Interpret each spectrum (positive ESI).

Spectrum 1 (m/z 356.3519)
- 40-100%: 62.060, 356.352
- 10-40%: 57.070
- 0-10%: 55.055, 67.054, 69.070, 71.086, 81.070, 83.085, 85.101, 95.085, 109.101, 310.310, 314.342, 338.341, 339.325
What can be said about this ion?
NAE 20:0, C22H45NO2, [M+H]+; N-acylethanolamine by its class-specific fragments. tR 3.4 min.
Peak formulas, by exact mass: 57.070 C4H9+; 62.060 C2H8NO+; 67.054 C5H7+; 71.086 C5H11+; 81.070 C6H9+; 95.085 C7H11+; 338.341 C22H44NO+; 339.325 C22H43O2+; 356.352 C22H46NO2+ precursor

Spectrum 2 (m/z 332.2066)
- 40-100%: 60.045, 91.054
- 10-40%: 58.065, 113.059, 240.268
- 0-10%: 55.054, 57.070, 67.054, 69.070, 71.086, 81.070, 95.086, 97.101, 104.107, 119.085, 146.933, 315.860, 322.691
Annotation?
Precursor ion composition C16H30NO6+; no structure assigned. tR 3.7 min.
Peak formulas, by exact mass: 58.065 C3H8N+; 60.045 C2H6NO+; 81.070 C6H9+; 91.054 C7H7+; 95.086 C7H11+; 113.059 C6H9O2+; 119.085 C9H11+

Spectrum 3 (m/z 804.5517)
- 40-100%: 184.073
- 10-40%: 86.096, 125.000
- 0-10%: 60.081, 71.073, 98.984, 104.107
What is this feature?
Level 3: PC 38:7 | C46H78NO8P | [M+H]+. tR 3.9 min.
Peak formulas, by exact mass: 60.081 C3H10N+; 86.096 C5H12N+; 98.984 H4O4P+; 125.000 C2H6O4P+; 184.073 C5H15NO4P+

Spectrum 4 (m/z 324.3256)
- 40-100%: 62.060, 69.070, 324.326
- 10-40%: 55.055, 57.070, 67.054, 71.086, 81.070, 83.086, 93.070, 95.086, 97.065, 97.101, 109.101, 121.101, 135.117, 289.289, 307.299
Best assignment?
Level 3: related to FA 18:1 amide, with +C3H6 (+42.0470 Da). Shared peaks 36, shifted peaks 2. So [M+H]+ of C21H41NO. Probably C3H6 more (longer chain); the site is not known. tR 3.5 min.
Peak formulas, by exact mass: 55.055 C4H7+; 57.070 C4H9+; 67.054 C5H7+; 69.070 C5H9+; 71.086 C5H11+; 81.070 C6H9+; 83.086 C6H11+; 93.070 C7H9+; 95.086 C7H11+; 97.065 C6H9O+; 97.101 C7H13+; 109.101 C8H13+; 121.101 C9H13+; 135.117 C10H15+; 289.289 C21H37+; 307.299 C21H39O+; 324.326 C21H42NO+ precursor

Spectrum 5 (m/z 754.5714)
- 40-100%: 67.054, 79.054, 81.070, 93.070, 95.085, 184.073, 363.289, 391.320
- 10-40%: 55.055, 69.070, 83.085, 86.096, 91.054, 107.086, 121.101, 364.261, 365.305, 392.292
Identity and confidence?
The ion is C43H81NO7P+. Likely class: Glycerophospholipids. Estimated probability 1.00. tR 3.5 min.
Peak formulas, by exact mass: 55.055 C4H7+; 67.054 C5H7+; 69.070 C5H9+; 79.054 C6H7+; 81.070 C6H9+; 83.085 C6H11+; 86.096 C5H12N+; 91.054 C7H7+; 93.070 C7H9+; 95.085 C7H11+; 107.086 C8H11+; 121.101 C9H13+; 184.073 C5H15NO4P+; 363.289 C23H39O3+; 364.261 C18H39NO4P+; 365.305 C23H41O3+; 391.320 C25H43O3+; 392.292 C20H43NO4P+

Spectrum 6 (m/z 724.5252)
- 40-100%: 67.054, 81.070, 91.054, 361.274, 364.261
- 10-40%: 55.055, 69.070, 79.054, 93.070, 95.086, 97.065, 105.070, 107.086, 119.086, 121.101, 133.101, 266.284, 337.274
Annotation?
[M+H]+ of PE O-36:5, C41H74NO7P. Estimated probability 0.98. tR 4.0 min.
Peak formulas, by exact mass: 55.055 C4H7+; 67.054 C5H7+; 69.070 C5H9+; 79.054 C6H7+; 81.070 C6H9+; 91.054 C7H7+; 93.070 C7H9+; 95.086 C7H11+; 97.065 C6H9O+; 105.070 C8H9+; 107.086 C8H11+; 119.086 C9H11+; 121.101 C9H13+; 133.101 C10H13+; 266.284 C18H36N+; 337.274 C21H37O3+; 361.274 C23H37O3+; 364.261 C18H39NO4P+

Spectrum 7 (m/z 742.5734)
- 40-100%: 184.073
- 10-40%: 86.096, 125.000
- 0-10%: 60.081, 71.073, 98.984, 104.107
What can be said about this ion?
Level 3: PC O-34:3 | C42H80NO7P | [M+H]+. Sum composition; the individual chains are not resolved. tR 3.4 min.
Peak formulas, by exact mass: 60.081 C3H10N+; 86.096 C5H12N+; 125.000 C2H6O4P+; 184.073 C5H15NO4P+

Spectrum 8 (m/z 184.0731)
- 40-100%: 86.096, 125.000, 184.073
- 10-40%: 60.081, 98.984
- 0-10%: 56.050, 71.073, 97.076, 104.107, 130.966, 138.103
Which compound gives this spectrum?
The ion is C5H15NO4P+. Possibly formed in the source. Estimated probability 1.00. tR 4.3 min.
Peak formulas, by exact mass: 60.081 C3H10N+; 86.096 C5H12N+; 98.984 H4O4P+; 125.000 C2H6O4P+; 184.073 C5H15NO4P+ precursor

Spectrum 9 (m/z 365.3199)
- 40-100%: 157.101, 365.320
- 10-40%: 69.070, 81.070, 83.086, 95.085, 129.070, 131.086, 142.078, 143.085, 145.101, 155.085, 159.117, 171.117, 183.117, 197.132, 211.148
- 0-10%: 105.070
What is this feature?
C27H41+; most likely C27H44O2 as [M+H-2H2O]+. No structure assigned. Likely class: Steroids and steroid derivatives. Estimated probability 0.83. tR 3.6 min.
Peak formulas, by exact mass: 69.070 C5H9+; 81.070 C6H9+; 83.086 C6H11+; 95.085 C7H11+; 105.070 C8H9+; 129.070 C10H9+; 131.086 C10H11+; 142.078 C11H10+•; 143.085 C11H11+; 145.101 C11H13+; 155.085 C12H11+; 157.101 C12H13+; 159.117 C12H15+; 171.117 C13H15+; 183.117 C14H15+; 197.132 C15H17+; 211.148 C16H19+; 365.320 C27H41+ precursor

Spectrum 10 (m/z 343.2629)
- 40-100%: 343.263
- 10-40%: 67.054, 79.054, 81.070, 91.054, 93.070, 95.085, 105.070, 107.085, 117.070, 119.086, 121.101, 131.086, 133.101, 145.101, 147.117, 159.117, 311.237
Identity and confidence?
The ion is C23H35O2+. Likely class: Fatty Acyls. Estimated probability 1.00. tR 3.4 min.
Peak formulas, by exact mass: 67.054 C5H7+; 79.054 C6H7+; 81.070 C6H9+; 91.054 C7H7+; 93.070 C7H9+; 95.085 C7H11+; 105.070 C8H9+; 107.085 C8H11+; 117.070 C9H9+; 119.086 C9H11+; 121.101 C9H13+; 131.086 C10H11+; 133.101 C10H13+; 145.101 C11H13+; 147.117 C11H15+; 159.117 C12H15+; 311.237 C22H31O+; 343.263 C23H35O2+ precursor

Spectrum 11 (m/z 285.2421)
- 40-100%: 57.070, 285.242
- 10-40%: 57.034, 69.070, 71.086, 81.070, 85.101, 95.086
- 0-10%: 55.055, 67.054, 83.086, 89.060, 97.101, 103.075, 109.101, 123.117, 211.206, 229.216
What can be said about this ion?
C17H34O4, seen as [M+H-H2O]+: MG 14:0. The spectrum gives chain length, not branching or attachment site. Belongs to monoacylglycerol. tR 4.2 min.
Peak formulas, by exact mass: 55.055 C4H7+; 57.034 C3H5O+; 57.070 C4H9+; 67.054 C5H7+; 69.070 C5H9+; 71.086 C5H11+; 81.070 C6H9+; 83.086 C6H11+; 85.101 C6H13+; 95.086 C7H11+; 97.101 C7H13+; 103.075 C5H11O2+; 109.101 C8H13+; 123.117 C9H15+; 211.206 C14H27O+; 229.216 C14H29O2+; 285.242 C17H33O3+ precursor

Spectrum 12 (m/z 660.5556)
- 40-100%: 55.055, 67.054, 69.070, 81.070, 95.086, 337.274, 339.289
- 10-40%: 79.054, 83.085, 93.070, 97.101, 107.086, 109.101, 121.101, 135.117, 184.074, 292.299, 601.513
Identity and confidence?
The ion is C41H74NO5+. Likely class: Glycerolipids. Estimated probability 1.00. tR 4.5 min.
Peak formulas, by exact mass: 55.055 C4H7+; 67.054 C5H7+; 69.070 C5H9+; 79.054 C6H7+; 81.070 C6H9+; 83.085 C6H11+; 93.070 C7H9+; 95.086 C7H11+; 97.101 C7H13+; 107.086 C8H11+; 109.101 C8H13+; 121.101 C9H13+; 135.117 C10H15+; 184.074 C9H12O4+•; 292.299 C20H38N+; 337.274 C21H37O3+; 339.289 C21H39O3+

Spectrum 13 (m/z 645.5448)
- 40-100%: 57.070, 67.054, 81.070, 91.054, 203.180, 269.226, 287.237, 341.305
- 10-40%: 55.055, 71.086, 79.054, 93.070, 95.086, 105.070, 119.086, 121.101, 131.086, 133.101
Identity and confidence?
C41H73O5+; most likely C41H72O5 as [M+H]+. No structure assigned. Likely class: Glycerolipids. Estimated probability 0.99. tR 4.6 min.
Peak formulas, by exact mass: 55.055 C4H7+; 57.070 C4H9+; 67.054 C5H7+; 71.086 C5H11+; 79.054 C6H7+; 81.070 C6H9+; 91.054 C7H7+; 93.070 C7H9+; 95.086 C7H11+; 105.070 C8H9+; 119.086 C9H11+; 121.101 C9H13+; 131.086 C10H11+; 133.101 C10H13+; 203.180 C15H23+; 269.226 C20H29+; 287.237 C20H31O+; 341.305 C21H41O3+

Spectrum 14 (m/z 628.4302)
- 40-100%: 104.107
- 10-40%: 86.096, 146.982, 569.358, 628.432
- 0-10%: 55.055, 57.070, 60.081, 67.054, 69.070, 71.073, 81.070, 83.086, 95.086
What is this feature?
[M+Na]+ of LPC 24:1, C32H64NO7P. Estimated probability 0.94. tR 3.4 min.
Peak formulas, by exact mass: 60.081 C3H10N+; 86.096 C5H12N+; 104.107 C5H14NO+; 146.982 C2H5NaO4P+; 569.358 C29H55NaO7P+; 628.432 C32H64NNaO7P+ precursor

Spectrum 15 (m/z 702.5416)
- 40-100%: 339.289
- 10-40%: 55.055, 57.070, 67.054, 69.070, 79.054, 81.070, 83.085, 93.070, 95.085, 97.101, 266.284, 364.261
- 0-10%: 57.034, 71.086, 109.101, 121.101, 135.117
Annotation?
[M+H]+ of PE O-34:2, C39H76NO7P. Estimated probability 0.92. tR 3.5 min.
Peak formulas, by exact mass: 55.055 C4H7+; 57.034 C3H5O+; 57.070 C4H9+; 67.054 C5H7+; 69.070 C5H9+; 71.086 C5H11+; 79.054 C6H7+; 81.070 C6H9+; 83.085 C6H11+; 93.070 C7H9+; 95.085 C7H11+; 97.101 C7H13+; 109.101 C8H13+; 121.101 C9H13+; 135.117 C10H15+; 266.284 C18H36N+; 339.289 C21H39O3+; 364.261 C18H39NO4P+

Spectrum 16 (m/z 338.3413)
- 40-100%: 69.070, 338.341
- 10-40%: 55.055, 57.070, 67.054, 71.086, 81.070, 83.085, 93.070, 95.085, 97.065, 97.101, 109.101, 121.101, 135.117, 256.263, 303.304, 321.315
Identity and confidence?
The ion is C22H44NO+. Likely class: Fatty Acyls. Estimated probability 1.00. tR 3.5 min.
Peak formulas, by exact mass: 55.055 C4H7+; 57.070 C4H9+; 67.054 C5H7+; 69.070 C5H9+; 71.086 C5H11+; 81.070 C6H9+; 83.085 C6H11+; 93.070 C7H9+; 95.085 C7H11+; 97.065 C6H9O+; 97.101 C7H13+; 109.101 C8H13+; 121.101 C9H13+; 135.117 C10H15+; 256.263 C16H34NO+; 303.304 C22H39+; 321.315 C22H41O+; 338.341 C22H44NO+ precursor

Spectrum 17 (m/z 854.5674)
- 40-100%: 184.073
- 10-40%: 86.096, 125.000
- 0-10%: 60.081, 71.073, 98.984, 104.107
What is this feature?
PC 42:10, C50H80NO8P, [M+H]+; phosphatidylcholine by its class-specific fragments. Sum composition; the individual chains are not resolved. tR 3.8 min.
Peak formulas, by exact mass: 60.081 C3H10N+; 86.096 C5H12N+; 98.984 H4O4P+; 125.000 C2H6O4P+; 184.073 C5H15NO4P+

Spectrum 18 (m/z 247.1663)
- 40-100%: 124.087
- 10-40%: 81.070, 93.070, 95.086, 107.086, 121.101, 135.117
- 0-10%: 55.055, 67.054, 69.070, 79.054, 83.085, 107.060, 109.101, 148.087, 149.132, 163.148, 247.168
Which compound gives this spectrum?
The ion is C12H19N6+. Estimated probability 0.98. tR 3.6 min.
Peak formulas, by exact mass: 67.054 C5H7+; 69.070 C5H9+; 79.054 C6H7+; 81.070 C6H9+; 93.070 C7H9+; 95.086 C7H11+; 107.086 C8H11+; 109.101 C8H13+; 124.087 C6H10N3+; 148.087 C8H10N3+; 247.168 C12H19N6+ precursor

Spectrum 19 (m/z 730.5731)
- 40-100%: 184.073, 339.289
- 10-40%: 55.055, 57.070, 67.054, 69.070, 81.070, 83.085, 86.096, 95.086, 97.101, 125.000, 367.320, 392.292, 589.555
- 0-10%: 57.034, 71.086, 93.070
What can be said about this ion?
The ion is C41H81NO7P+. Likely class: Glycerophospholipids. Estimated probability 0.99. tR 3.7 min.
Peak formulas, by exact mass: 55.055 C4H7+; 57.034 C3H5O+; 57.070 C4H9+; 67.054 C5H7+; 69.070 C5H9+; 71.086 C5H11+; 81.070 C6H9+; 83.085 C6H11+; 86.096 C5H12N+; 93.070 C7H9+; 95.086 C7H11+; 97.101 C7H13+; 125.000 C2H6O4P+; 184.073 C5H15NO4P+; 339.289 C21H39O3+; 367.320 C23H43O3+; 392.292 C20H43NO4P+; 589.555 C39H73O3+

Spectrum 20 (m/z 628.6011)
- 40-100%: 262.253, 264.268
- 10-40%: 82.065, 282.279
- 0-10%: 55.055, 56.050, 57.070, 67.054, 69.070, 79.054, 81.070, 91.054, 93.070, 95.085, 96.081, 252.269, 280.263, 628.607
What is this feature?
[M+H-H2O]+ of Cer 42:3;O2, C42H79NO3 (rule-based lipid annotation). Sum composition; the individual chains are not resolved. tR 4.7 min.
Peak formulas, by exact mass: 55.055 C4H7+; 56.050 C3H6N+; 67.054 C5H7+; 69.070 C5H9+; 79.054 C6H7+; 81.070 C6H9+; 82.065 C5H8N+; 93.070 C7H9+; 95.085 C7H11+; 96.081 C6H10N+; 252.269 C17H34N+; 262.253 C18H32N+; 264.268 C18H34N+; 280.263 C18H34NO+; 282.279 C18H36NO+; 628.607 C42H78NO2+ precursor

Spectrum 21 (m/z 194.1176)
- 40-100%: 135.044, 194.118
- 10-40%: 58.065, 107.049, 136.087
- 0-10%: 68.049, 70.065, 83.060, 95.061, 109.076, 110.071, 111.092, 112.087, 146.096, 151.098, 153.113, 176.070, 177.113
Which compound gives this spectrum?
C11H16NO2+; most likely C11H15NO2 as [M+H]+. No structure assigned. Estimated probability 0.90. tR 4.0 min.
Peak formulas, by exact mass: 58.065 C3H8N+; 107.049 C7H7O+; 135.044 C8H7O2+; 194.118 C11H16NO2+ precursor

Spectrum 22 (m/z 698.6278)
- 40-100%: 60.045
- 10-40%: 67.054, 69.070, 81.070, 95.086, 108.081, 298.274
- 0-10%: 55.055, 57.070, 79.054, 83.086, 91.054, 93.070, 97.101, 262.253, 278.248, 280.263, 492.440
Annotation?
Level 4: C42H84NO6+. tR 3.9 min.
Peak formulas, by exact mass: 55.055 C4H7+; 57.070 C4H9+; 60.045 C2H6NO+; 67.054 C5H7+; 69.070 C5H9+; 79.054 C6H7+; 81.070 C6H9+; 83.086 C6H11+; 91.054 C7H7+; 93.070 C7H9+; 95.086 C7H11+; 97.101 C7H13+; 108.081 C7H10N+; 262.253 C18H32N+; 278.248 C18H32NO+; 280.263 C18H34NO+; 298.274 C18H36NO2+

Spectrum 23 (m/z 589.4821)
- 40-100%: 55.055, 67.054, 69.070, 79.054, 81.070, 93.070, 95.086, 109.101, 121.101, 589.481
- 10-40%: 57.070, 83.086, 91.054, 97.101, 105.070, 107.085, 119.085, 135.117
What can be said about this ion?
Ion formula probably C37H65O5+. tR 4.0 min.
Peak formulas, by exact mass: 55.055 C4H7+; 57.070 C4H9+; 67.054 C5H7+; 69.070 C5H9+; 79.054 C6H7+; 81.070 C6H9+; 83.086 C6H11+; 91.054 C7H7+; 93.070 C7H9+; 95.086 C7H11+; 97.101 C7H13+; 105.070 C8H9+; 107.085 C8H11+; 109.101 C8H13+; 119.085 C9H11+; 121.101 C9H13+; 135.117 C10H15+; 589.481 C37H65O5+ precursor

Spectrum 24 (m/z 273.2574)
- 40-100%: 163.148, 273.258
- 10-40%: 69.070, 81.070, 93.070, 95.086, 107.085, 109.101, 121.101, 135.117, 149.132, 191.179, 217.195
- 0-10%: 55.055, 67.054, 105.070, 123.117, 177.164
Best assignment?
The ion is C20H33+. Estimated probability 1.00. tR 3.5 min.
Peak formulas, by exact mass: 55.055 C4H7+; 67.054 C5H7+; 69.070 C5H9+; 81.070 C6H9+; 93.070 C7H9+; 95.086 C7H11+; 105.070 C8H9+; 107.085 C8H11+; 109.101 C8H13+; 121.101 C9H13+; 123.117 C9H15+; 135.117 C10H15+; 149.132 C11H17+; 163.148 C12H19+; 177.164 C13H21+; 191.179 C14H23+; 217.195 C16H25+; 273.258 C20H33+ precursor

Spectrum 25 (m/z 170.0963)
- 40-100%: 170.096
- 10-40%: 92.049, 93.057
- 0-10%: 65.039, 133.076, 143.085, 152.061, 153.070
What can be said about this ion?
Level 2: Diphenylamine | C12H11N | [M+H]+ | c1ccc(Nc2ccccc2)cc1 Regioisomers cannot be ruled out by MS2. Class: Benzenoids > Benzene and substituted derivatives. tR 3.4 min.
Peak formulas, by exact mass: 65.039 C5H5+; 92.049 C6H6N+ (*Nc1ccccc1); 93.057 C6H7N+•; 143.085 C11H11+; 153.070 C12H9+; 170.096 C12H12N+ precursor

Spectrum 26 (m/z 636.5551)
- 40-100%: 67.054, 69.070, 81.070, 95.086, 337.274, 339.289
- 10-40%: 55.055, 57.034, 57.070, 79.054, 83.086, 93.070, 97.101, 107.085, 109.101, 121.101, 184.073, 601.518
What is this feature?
Head-group and chain ions give diacylglycerol: DG 18:1_18:2, C39H70O5, [M+NH4]+. Double-bond positions are not determined. tR 4.4 min.
Peak formulas, by exact mass: 55.055 C4H7+; 57.034 C3H5O+; 57.070 C4H9+; 67.054 C5H7+; 69.070 C5H9+; 79.054 C6H7+; 81.070 C6H9+; 83.086 C6H11+; 93.070 C7H9+; 95.086 C7H11+; 97.101 C7H13+; 107.085 C8H11+; 109.101 C8H13+; 121.101 C9H13+; 337.274 C21H37O3+; 339.289 C21H39O3+; 601.518 C39H69O4+

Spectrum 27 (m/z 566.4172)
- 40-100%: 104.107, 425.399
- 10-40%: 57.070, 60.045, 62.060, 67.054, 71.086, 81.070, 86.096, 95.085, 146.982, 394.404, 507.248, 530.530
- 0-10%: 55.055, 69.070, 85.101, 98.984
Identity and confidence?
The ion is C29H61NO7P+. Likely class: Glycerophospholipids. Estimated probability 0.99. tR 3.5 min.
Peak formulas, by exact mass: 55.055 C4H7+; 57.070 C4H9+; 60.045 C2H6NO+; 62.060 C2H8NO+; 67.054 C5H7+; 69.070 C5H9+; 71.086 C5H11+; 81.070 C6H9+; 85.101 C6H13+; 86.096 C5H12N+; 95.085 C7H11+; 98.984 H4O4P+; 104.107 C5H14NO+; 394.404 C26H52NO+; 425.399 C27H53O3+

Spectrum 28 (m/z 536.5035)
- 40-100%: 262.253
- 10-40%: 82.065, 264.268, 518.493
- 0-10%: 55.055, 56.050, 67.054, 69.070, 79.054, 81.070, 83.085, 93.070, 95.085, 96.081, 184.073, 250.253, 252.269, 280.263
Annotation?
C34H66NO3+; most likely C34H65NO3 as [M+H]+. No structure assigned. Likely class: Sphingolipids. Estimated probability 0.98. tR 3.8 min.
Peak formulas, by exact mass: 55.055 C4H7+; 56.050 C3H6N+; 67.054 C5H7+; 79.054 C6H7+; 81.070 C6H9+; 82.065 C5H8N+; 93.070 C7H9+; 95.085 C7H11+; 96.081 C6H10N+; 250.253 C17H32N+; 262.253 C18H32N+; 264.268 C18H34N+; 280.263 C18H34NO+; 518.493 C34H64NO2+

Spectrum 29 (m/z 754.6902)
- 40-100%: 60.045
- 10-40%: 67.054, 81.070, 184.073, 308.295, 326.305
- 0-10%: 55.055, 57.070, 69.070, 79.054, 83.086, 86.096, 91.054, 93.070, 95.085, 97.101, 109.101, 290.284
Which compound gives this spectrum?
Level 4: C46H92NO6+. tR 4.4 min.
Peak formulas, by exact mass: 55.055 C4H7+; 57.070 C4H9+; 60.045 C2H6NO+; 67.054 C5H7+; 69.070 C5H9+; 79.054 C6H7+; 81.070 C6H9+; 83.086 C6H11+; 86.096 C5H12N+; 91.054 C7H7+; 93.070 C7H9+; 95.085 C7H11+; 97.101 C7H13+; 109.101 C8H13+; 184.073 C9H12O4+•; 290.284 C20H36N+; 308.295 C20H38NO+; 326.305 C20H40NO2+

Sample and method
Sample origin: Mus musculus
Mass spectrometer: Q Exactive
Preparation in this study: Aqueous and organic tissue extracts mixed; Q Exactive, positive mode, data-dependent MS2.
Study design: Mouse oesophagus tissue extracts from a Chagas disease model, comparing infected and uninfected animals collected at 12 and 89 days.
Method: Q Exactive, positive mode, ddMS2
Extract: aqueous and organic extracts mixed
Material: oesophagus tissue
Title: Mice GIMap Oesophagus Positive
